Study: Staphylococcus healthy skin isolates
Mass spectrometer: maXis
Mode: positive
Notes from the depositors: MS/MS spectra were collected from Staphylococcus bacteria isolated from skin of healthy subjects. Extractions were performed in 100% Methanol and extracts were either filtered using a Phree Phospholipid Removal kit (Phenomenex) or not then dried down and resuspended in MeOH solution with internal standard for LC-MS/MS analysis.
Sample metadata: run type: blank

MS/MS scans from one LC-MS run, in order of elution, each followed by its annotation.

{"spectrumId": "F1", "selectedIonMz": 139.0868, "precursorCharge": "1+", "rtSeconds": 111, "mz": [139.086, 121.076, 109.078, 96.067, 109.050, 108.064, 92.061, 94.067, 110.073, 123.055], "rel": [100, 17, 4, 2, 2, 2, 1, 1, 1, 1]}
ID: C7H11N2O+; most likely C7H10N2O as [M+H]+. No structure assigned. Confidence 0.91.
Assigned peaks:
  94.067 C6H8N+ (CH3NO lost)
  121.076 C7H9N2+ (H2O lost)
  123.055 C6H7N2O+ (CH4 lost)
  139.086 C7H11N2O+ (precursor)
Ranked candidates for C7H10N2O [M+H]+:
  2-(3-methylpyrazin-2-yl)ethanol, Cc1nccnc1CCO: 0.26
  2-(6-methylpyrazin-2-yl)ethanol, Cc1cncc(CCO)n1: 0.21
  2-(5-methylpyrazin-2-yl)ethanol, Cc1cnc(CCO)cn1: 0.05
  3-(2-methyl-1H-imidazol-5-yl)prop-2-en-1-ol, Cc1ncc(C=CCO)[nH]1: 0.03
  something else: 0.45

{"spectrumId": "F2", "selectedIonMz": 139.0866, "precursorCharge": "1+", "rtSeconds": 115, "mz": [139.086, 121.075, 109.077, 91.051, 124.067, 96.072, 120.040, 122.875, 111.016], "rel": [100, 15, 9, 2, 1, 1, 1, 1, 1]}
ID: C7H11N2O+; most likely C7H10N2O as [M+H]+. No structure assigned. Confidence 0.90.
Assigned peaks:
  109.077 C6H9N2+ (CH2O lost)
  121.075 C7H9N2+ (H2O lost)
  139.086 C7H11N2O+ (precursor)
Ranked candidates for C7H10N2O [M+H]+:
  2-(3-methylpyrazin-2-yl)ethanol, Cc1nccnc1CCO: 0.26
  2-(6-methylpyrazin-2-yl)ethanol, Cc1cncc(CCO)n1: 0.21
  2-(5-methylpyrazin-2-yl)ethanol, Cc1cnc(CCO)cn1: 0.05
  3-(2-methyl-1H-imidazol-5-yl)prop-2-en-1-ol, Cc1ncc(C=CCO)[nH]1: 0.03
  something else: 0.45

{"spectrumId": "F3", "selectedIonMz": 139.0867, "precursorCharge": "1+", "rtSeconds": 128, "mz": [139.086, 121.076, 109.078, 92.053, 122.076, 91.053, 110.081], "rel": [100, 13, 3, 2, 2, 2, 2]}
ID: C7H11N2O+; most likely C7H10N2O as [M+H]+. No structure assigned. Confidence 0.90.
Assigned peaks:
  109.078 C6H9N2+ (CH2O lost)
  121.076 C7H9N2+ (H2O lost)
  139.086 C7H11N2O+ (precursor)
Ranked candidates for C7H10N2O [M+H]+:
  2-(3-methylpyrazin-2-yl)ethanol, Cc1nccnc1CCO: 0.26
  2-(6-methylpyrazin-2-yl)ethanol, Cc1cncc(CCO)n1: 0.21
  2-(5-methylpyrazin-2-yl)ethanol, Cc1cnc(CCO)cn1: 0.05
  3-(2-methyl-1H-imidazol-5-yl)prop-2-en-1-ol, Cc1ncc(C=CCO)[nH]1: 0.03
  something else: 0.45

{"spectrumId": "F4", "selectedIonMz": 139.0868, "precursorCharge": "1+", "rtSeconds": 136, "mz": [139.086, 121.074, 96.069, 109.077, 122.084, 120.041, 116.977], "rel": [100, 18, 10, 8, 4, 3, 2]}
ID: C7H11N2O+; most likely C7H10N2O as [M+H]+. No structure assigned. Confidence 0.90.
Assigned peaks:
  109.077 C6H9N2+ (CH2O lost)
  121.074 C7H9N2+ (H2O lost)
  139.086 C7H11N2O+ (precursor)
Ranked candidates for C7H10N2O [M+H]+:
  2-(3-methylpyrazin-2-yl)ethanol, Cc1nccnc1CCO: 0.26
  2-(6-methylpyrazin-2-yl)ethanol, Cc1cncc(CCO)n1: 0.21
  2-(5-methylpyrazin-2-yl)ethanol, Cc1cnc(CCO)cn1: 0.05
  3-(2-methyl-1H-imidazol-5-yl)prop-2-en-1-ol, Cc1ncc(C=CCO)[nH]1: 0.03
  something else: 0.45

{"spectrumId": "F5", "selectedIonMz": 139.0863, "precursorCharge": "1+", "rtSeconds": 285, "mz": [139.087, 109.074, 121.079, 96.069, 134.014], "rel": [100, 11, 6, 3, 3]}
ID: C7H11N2O+; most likely C7H10N2O as [M+H]+. No structure assigned. Confidence 0.92.
Assigned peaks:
  109.074 C6H9N2+ (CH2O lost)
  139.087 C7H11N2O+ (precursor)
Ranked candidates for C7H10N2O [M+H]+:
  2-(3-methyloxetan-3-yl)-1H-imidazole, CC1(c2ncc[nH]2)COC1: 0.14
  5-methyl-2-(oxiran-2-ylmethyl)-1H-imidazole, Cc1cnc(CC2CO2)[nH]1: 0.04
  (2,5-dimethylpyrimidin-4-yl)methanol, Cc1ncc(C)c(CO)n1: 0.04
  something else: 0.78

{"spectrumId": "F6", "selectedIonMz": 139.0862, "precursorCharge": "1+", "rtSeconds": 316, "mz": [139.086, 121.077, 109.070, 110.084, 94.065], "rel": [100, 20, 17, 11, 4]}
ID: C7H11N2O+; most likely C7H10N2O as [M+H]+. No structure assigned. Confidence 0.92.
Assigned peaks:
  94.065 C6H8N+ (CH3NO lost)
  121.077 C7H9N2+ (H2O lost)
  139.086 C7H11N2O+ (precursor)
Ranked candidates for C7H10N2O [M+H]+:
  (3-amino-5-methyl-4-pyridinyl)methanol, Cc1cncc(N)c1CO: 0.10
  1-hydroxy-3,4-dimethylpyridin-2-imine, Cc1ccn(O)c(=N)c1C: 0.05
  something else: 0.85

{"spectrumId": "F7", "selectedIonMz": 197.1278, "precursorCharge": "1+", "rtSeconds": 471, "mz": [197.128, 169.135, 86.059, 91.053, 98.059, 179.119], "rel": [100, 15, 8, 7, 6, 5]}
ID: Composition C10H17N2O2+; not identified further. Confidence 0.96.
Assigned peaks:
  86.059 C4H8NO+
  91.053 C7H7+
  98.059 C5H8NO+ (C5H9NO lost)
  169.135 C9H17N2O+ (CO lost)
  179.119 C10H15N2O+ (H2O lost)
  197.128 C10H17N2O2+ (precursor)
